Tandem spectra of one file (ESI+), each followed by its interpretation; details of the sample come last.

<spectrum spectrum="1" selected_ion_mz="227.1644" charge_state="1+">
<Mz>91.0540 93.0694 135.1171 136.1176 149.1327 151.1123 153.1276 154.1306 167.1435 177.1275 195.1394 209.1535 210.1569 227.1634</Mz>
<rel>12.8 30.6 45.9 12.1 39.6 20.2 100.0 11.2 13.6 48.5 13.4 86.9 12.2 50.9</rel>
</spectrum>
Ion formula C13H23O3+; adduct and structure open. Confidence 1.00. RT 5.4 min.
Peak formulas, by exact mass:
91.0540 C7H7+
93.0694 C7H9+
135.1171 C10H15+
149.1327 C11H17+
151.1123 C10H15O+
153.1276 C10H17O+
167.1435 C11H19O+
177.1275 C12H17O+
195.1394 C12H19O2+
209.1535 C13H21O2+
227.1634 precursor

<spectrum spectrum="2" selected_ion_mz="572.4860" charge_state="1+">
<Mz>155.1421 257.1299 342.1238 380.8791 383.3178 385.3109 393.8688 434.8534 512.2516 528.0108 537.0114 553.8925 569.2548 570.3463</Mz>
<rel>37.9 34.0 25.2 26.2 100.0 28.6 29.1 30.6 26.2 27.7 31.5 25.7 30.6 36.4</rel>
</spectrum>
Level 3: TG 30:0 | C33H62O6 | [M+NH4]+. RT 7.8 min.
Peak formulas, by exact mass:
155.1421 C10H19O+
383.3178 C23H43O4+

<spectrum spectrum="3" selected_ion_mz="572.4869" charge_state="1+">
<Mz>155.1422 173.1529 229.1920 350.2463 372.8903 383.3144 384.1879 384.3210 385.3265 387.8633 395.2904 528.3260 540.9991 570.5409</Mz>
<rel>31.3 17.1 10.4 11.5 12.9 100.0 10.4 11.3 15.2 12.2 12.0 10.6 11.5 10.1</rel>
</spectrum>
[M+NH4]+ of TG 30:0, C33H62O6 (rule-based lipid annotation). RT 7.9 min.
Peak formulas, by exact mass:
155.1422 C10H19O+
173.1529 C10H21O2+
383.3144 C23H43O4+

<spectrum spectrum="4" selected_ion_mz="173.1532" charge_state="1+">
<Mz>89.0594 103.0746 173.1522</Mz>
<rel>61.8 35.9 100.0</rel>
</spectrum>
Likely formula C10H20O2 ([M+H]+, ion C10H21O2+). Confidence 0.97. RT 8.0 min.
Peak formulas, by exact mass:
103.0746 C5H11O2+
173.1522 precursor
Structure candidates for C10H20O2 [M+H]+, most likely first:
0.08 Capric acid, CCCCCCCCCC(=O)O
0.06 Hexyl butyrate, CCCCCCOC(=O)CCC
0.04 Hexyl isobutyrate, CCCCCCOC(=O)C(C)C
0.82 other

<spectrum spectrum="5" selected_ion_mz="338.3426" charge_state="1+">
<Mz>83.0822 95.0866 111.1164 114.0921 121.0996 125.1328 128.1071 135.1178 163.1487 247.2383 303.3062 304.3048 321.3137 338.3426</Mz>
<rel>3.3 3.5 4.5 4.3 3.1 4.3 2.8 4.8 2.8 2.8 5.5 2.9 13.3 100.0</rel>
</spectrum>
[M+H]+ of FA 22:1 amide, C22H43NO. Confidence 0.92. RT 8.7 min.
Peak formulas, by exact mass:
95.0866 C7H11+
111.1164 C8H15+
114.0921 C6H12NO+
125.1328 C9H17+
128.1071 C7H14NO+
135.1178 C10H15+
163.1487 C12H19+
303.3062 C22H39+
321.3137 C22H41O+
338.3426 precursor

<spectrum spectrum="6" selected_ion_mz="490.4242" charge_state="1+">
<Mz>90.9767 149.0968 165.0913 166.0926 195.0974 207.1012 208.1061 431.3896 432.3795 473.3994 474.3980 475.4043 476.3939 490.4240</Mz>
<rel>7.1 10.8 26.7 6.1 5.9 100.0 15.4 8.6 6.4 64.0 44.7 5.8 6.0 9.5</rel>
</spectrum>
Ion formula C31H56NO3+; adduct and structure open. Confidence 1.00. RT 9.5 min.
Peak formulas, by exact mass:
149.0968 C10H13O+
165.0913 C10H13O2+
207.1012 C12H15O3+
431.3896 C29H51O2+
432.3795 C28H50NO2+
473.3994 C31H53O3+
474.3980 C30H52NO3+
490.4240 precursor

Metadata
Study organism: Homo sapiens
Mass spectrometer: maXis
Preparation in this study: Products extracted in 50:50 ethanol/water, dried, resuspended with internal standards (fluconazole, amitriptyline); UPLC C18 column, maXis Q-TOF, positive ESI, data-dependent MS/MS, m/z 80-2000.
Method: UPLC-Q-TOF maXis positive mode
Material: personal beauty product
Data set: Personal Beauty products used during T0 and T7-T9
